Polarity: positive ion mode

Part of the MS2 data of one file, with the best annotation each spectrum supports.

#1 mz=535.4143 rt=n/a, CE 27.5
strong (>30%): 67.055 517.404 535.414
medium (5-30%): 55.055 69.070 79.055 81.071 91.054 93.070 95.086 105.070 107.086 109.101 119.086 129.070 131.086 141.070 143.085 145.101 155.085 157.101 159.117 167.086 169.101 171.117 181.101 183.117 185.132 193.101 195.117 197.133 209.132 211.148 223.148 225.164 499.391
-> The ion is C36H55O3+. Confidence 0.99.
Annotated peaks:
55.055 C4H7+
67.055 C5H7+
69.070 C5H9+
79.055 C6H7+
81.071 C6H9+
91.054 C7H7+
93.070 C7H9+
95.086 C7H11+
105.070 C8H9+
107.086 C8H11+
109.101 C8H13+
119.086 C9H11+
129.070 C10H9+
131.086 C10H11+
141.070 C11H9+
143.085 C11H11+
145.101 C11H13+
155.085 C12H11+
157.101 C12H13+
159.117 C12H15+
167.086 C13H11+
169.101 C13H13+
171.117 C13H15+
181.101 C14H13+
183.117 C14H15+
185.132 C14H17+
193.101 C15H13+
195.117 C15H15+
197.133 C15H17+
209.132 C16H17+
211.148 C16H19+
223.148 C17H19+
225.164 C17H21+
517.404 C36H53O2+ loss of H2O
535.414 C36H55O3+ (precursor)

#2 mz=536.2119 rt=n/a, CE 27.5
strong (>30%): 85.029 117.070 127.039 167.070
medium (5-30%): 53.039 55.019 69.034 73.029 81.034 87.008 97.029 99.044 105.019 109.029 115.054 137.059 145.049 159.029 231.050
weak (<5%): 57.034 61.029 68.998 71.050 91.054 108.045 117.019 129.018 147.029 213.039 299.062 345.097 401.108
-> Ion C26H34NO11+, likely [M+NH4]+ of C26H30O11; structure open. Confidence 0.99.
Annotated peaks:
53.039 C4H5+
55.019 C3H3O+
57.034 C3H5O+
61.029 C2H5O2+
69.034 C4H5O+
71.050 C4H7O+
73.029 C3H5O2+
81.034 C5H5O+
85.029 C4H5O2+
87.008 C3H3O3+
91.054 C7H7+
97.029 C5H5O2+
99.044 C5H7O2+
105.019 C3H5O4+
109.029 C6H5O2+
115.054 C9H7+
117.019 C4H5O4+
117.070 C9H9+
127.039 C6H7O3+
137.059 C8H9O2+
145.049 C6H9O4+
159.029 C6H7O5+
167.070 C9H11O3+
231.050 C9H11O7+

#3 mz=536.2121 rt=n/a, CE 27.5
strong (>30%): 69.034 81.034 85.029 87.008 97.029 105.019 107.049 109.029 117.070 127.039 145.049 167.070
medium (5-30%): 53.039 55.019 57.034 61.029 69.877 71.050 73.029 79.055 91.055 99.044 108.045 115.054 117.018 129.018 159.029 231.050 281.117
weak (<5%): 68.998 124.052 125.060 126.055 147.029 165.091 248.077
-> Ion C26H34NO11+, likely [M+NH4]+ of C26H30O11; structure open. Confidence 0.99.
Annotated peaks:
53.039 C4H5+
55.019 C3H3O+
57.034 C3H5O+
61.029 C2H5O2+
68.998 C3HO2+
69.034 C4H5O+
71.050 C4H7O+
73.029 C3H5O2+
79.055 C6H7+
81.034 C5H5O+
85.029 C4H5O2+
87.008 C3H3O3+
91.055 C7H7+
97.029 C5H5O2+
99.044 C5H7O2+
105.019 C3H5O4+
107.049 C7H7O+
109.029 C6H5O2+
115.054 C9H7+
117.018 C4H5O4+
117.070 C9H9+
127.039 C6H7O3+
129.018 C5H5O4+
145.049 C6H9O4+
147.029 C5H7O5+
159.029 C6H7O5+
167.070 C9H11O3+
231.050 C9H11O7+
248.077 C9H14NO7+
281.117 C18H17O3+

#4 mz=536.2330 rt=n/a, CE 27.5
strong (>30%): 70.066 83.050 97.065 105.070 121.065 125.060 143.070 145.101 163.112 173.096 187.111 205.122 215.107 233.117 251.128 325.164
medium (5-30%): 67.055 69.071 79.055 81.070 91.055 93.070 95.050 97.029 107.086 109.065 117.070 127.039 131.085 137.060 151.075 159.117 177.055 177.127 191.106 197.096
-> The ion is C23H38NO13+. Confidence 0.99.
Annotated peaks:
67.055 C5H7+
69.071 C5H9+
79.055 C6H7+
81.070 C6H9+
83.050 C5H7O+
91.055 C7H7+
93.070 C7H9+
95.050 C6H7O+
97.029 C5H5O2+
97.065 C6H9O+
105.070 C8H9+
107.086 C8H11+
109.065 C7H9O+
117.070 C9H9+
121.065 C8H9O+
125.060 C7H9O2+
127.039 C6H7O3+
131.085 C10H11+
137.060 C8H9O2+
143.070 C7H11O3+
145.101 C11H13+
151.075 C9H11O2+
159.117 C12H15+
163.112 C11H15O+
173.096 C12H13O+
177.055 C10H9O3+
177.127 C12H17O+
187.111 C13H15O+
191.106 C12H15O2+
197.096 C14H13O+
205.122 C13H17O2+
215.107 C14H15O2+
233.117 C14H17O3+
251.128 C14H19O4+
325.164 C17H25O6+

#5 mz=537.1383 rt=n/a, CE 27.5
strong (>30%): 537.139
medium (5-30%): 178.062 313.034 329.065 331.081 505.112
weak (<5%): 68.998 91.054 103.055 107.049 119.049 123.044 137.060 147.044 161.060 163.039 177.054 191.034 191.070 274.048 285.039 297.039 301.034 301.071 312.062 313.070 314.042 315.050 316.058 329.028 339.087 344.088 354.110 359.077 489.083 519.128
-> Best ion formula, uncertain: C28H25O11+. Confidence 0.83.
Annotated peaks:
68.998 C3HO2+
91.054 C7H7+
103.055 C8H7+
107.049 C7H7O+
119.049 C8H7O+
123.044 C7H7O2+
137.060 C8H9O2+
147.044 C9H7O2+
161.060 C10H9O2+
163.039 C9H7O3+
177.054 C10H9O3+
178.062 C10H10O3+•
191.034 C10H7O4+
191.070 C11H11O3+
274.048 C14H10O6+•
285.039 C15H9O6+
297.039 C16H9O6+
301.034 C15H9O7+
301.071 C16H13O6+
312.062 C17H12O6+•
313.034 C16H9O7+
313.070 C17H13O6+
314.042 C16H10O7+•
315.050 C16H11O7+
316.058 C16H12O7+•
329.028 C16H9O8+
329.065 C17H13O7+
331.081 C17H15O7+
339.087 C19H15O6+
344.088 C18H16O7+•
354.110 C20H18O6+•
359.077 C18H15O8+
489.083 C26H17O10+ loss of C2H8O
505.112 C27H21O10+ loss of CH4O
519.128 C28H23O10+ loss of H2O
537.139 C28H25O11+ (precursor)

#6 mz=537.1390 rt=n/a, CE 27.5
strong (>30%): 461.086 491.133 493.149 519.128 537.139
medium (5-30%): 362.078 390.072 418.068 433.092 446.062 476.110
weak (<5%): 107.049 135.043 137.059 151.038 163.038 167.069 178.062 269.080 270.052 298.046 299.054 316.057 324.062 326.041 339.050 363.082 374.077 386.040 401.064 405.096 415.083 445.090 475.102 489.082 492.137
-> Best ion formula, uncertain: C28H25O11+. Confidence 0.59.
Annotated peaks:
433.092 C24H17O8+
446.062 C24H14O9+•
461.086 C25H17O9+ loss of C3H8O2
476.110 C26H20O9+•
491.133 C27H23O9+ loss of CH2O2
493.149 C27H25O9+ loss of CO2
519.128 C28H23O10+ loss of H2O
537.139 C28H25O11+ (precursor)

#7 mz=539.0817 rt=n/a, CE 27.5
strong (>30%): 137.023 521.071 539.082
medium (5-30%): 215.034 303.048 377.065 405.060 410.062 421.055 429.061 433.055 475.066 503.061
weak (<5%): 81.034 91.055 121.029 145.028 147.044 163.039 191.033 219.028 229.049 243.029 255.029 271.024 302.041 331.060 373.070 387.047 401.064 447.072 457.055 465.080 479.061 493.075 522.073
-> Best ion formula, uncertain: C26H19O13+. Confidence 0.83.
Annotated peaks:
121.029 C7H5O2+
137.023 C7H5O3+
163.039 C9H7O3+
191.033 C10H7O4+
215.034 C12H7O4+
377.065 C21H13O7+
401.064 C23H13O7+
405.060 C22H13O8+
421.055 C22H13O9+
429.061 C24H13O8+
433.055 C23H13O9+
465.080 C24H17O10+ loss of C2H2O3
475.066 C25H15O10+ loss of CH2O2 + H2O
479.061 C24H15O11+ loss of C2H4O2
503.061 C26H15O11+ loss of 2 H2O
521.071 C26H17O12+ loss of H2O
539.082 C26H19O13+ (precursor)

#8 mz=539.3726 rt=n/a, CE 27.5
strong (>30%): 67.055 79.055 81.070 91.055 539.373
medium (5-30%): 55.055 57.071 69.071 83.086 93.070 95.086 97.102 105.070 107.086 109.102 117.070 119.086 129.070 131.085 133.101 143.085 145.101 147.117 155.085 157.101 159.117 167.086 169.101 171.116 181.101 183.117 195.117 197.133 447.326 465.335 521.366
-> The ion is C34H51O5+. Confidence 0.99.
Annotated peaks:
55.055 C4H7+
57.071 C4H9+
67.055 C5H7+
69.071 C5H9+
79.055 C6H7+
81.070 C6H9+
83.086 C6H11+
91.055 C7H7+
93.070 C7H9+
95.086 C7H11+
97.102 C7H13+
105.070 C8H9+
107.086 C8H11+
109.102 C8H13+
117.070 C9H9+
119.086 C9H11+
129.070 C10H9+
131.085 C10H11+
133.101 C10H13+
143.085 C11H11+
145.101 C11H13+
147.117 C11H15+
155.085 C12H11+
157.101 C12H13+
159.117 C12H15+
167.086 C13H11+
169.101 C13H13+
171.116 C13H15+
181.101 C14H13+
183.117 C14H15+
195.117 C15H15+
197.133 C15H17+
447.326 C31H43O2+ loss of C3H8O3
465.335 C31H45O3+ loss of C3H6O2
539.373 C34H51O5+ (precursor)

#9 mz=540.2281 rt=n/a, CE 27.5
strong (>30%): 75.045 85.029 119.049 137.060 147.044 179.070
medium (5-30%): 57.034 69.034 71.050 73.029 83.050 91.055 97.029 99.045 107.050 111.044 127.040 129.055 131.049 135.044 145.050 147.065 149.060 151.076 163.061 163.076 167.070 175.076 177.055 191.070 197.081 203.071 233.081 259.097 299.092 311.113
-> Ion C22H38NO14+, likely [M+NH4]+ of C22H34O14; structure open. Confidence 0.99.
Annotated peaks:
57.034 C3H5O+
69.034 C4H5O+
71.050 C4H7O+
73.029 C3H5O2+
75.045 C3H7O2+
83.050 C5H7O+
85.029 C4H5O2+
91.055 C7H7+
97.029 C5H5O2+
99.045 C5H7O2+
107.050 C7H7O+
111.044 C6H7O2+
119.049 C8H7O+
127.040 C6H7O3+
129.055 C6H9O3+
131.049 C9H7O+
135.044 C8H7O2+
137.060 C8H9O2+
145.050 C6H9O4+
147.044 C9H7O2+
147.065 C6H11O4+
149.060 C9H9O2+
151.076 C9H11O2+
163.061 C6H11O5+
163.076 C10H11O2+
167.070 C9H11O3+
175.076 C11H11O2+
177.055 C10H9O3+
179.070 C10H11O3+
191.070 C11H11O3+
197.081 C10H13O4+
203.071 C12H11O3+
233.081 C13H13O4+
259.097 C15H15O4+

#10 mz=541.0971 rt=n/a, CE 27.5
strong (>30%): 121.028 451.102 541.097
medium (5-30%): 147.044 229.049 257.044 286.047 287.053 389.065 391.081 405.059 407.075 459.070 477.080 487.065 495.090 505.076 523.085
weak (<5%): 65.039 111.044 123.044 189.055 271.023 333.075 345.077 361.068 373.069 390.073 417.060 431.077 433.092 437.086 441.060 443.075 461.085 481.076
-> Ion C26H21O13+, likely [M+H]+ of C26H20O13; structure open. Confidence 0.99.
Annotated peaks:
111.044 C6H7O2+
121.028 C7H5O2+
123.044 C7H7O2+
147.044 C9H7O2+
189.055 C11H9O3+
229.049 C13H9O4+
257.044 C14H9O5+
345.077 C21H13O5+
389.065 C22H13O7+
391.081 C22H15O7+
407.075 C22H15O8+
417.060 C23H13O8+
431.077 C24H15O8+
433.092 C24H17O8+
437.086 C23H17O9+
443.075 C25H15O8+ loss of CH6O5
451.102 C24H19O9+ loss of C2H2O4
459.070 C25H15O9+ loss of CH6O4
477.080 C25H17O10+ loss of CH2O2 + H2O
481.076 C24H17O11+ loss of C2H4O2
487.065 C26H15O10+ loss of 3 H2O
505.076 C26H17O11+ loss of 2 H2O
523.085 C26H19O12+ loss of H2O
541.097 C26H21O13+ (precursor)

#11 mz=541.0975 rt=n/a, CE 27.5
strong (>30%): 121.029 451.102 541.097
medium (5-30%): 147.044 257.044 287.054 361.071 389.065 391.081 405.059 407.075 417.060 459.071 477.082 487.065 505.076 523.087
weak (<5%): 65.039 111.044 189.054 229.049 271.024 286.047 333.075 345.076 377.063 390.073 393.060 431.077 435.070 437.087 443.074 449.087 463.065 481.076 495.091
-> The ion is C26H21O13+. Confidence 0.99.
Annotated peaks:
111.044 C6H7O2+
121.029 C7H5O2+
147.044 C9H7O2+
189.054 C11H9O3+
229.049 C13H9O4+
257.044 C14H9O5+
287.054 C15H11O6+
333.075 C20H13O5+
361.071 C21H13O6+
389.065 C22H13O7+
391.081 C22H15O7+
405.059 C22H13O8+
407.075 C22H15O8+
417.060 C23H13O8+
431.077 C24H15O8+
437.087 C23H17O9+
449.087 C24H17O9+ loss of C2H4O4
451.102 C24H19O9+ loss of C2H2O4
459.071 C25H15O9+ loss of CH6O4
477.082 C25H17O10+ loss of CH2O2 + H2O
481.076 C24H17O11+ loss of C2H4O2
487.065 C26H15O10+ loss of 3 H2O
495.091 C25H19O11+ loss of CH2O2
505.076 C26H17O11+ loss of 2 H2O
523.087 C26H19O12+ loss of H2O
541.097 C26H21O13+ (precursor)

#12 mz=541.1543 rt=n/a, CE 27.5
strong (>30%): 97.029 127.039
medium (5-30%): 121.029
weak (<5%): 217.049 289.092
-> The ion is C24H29O14+. Confidence 0.98.
Annotated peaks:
97.029 C5H5O2+
121.029 C7H5O2+
127.039 C6H7O3+
217.049 C12H9O4+
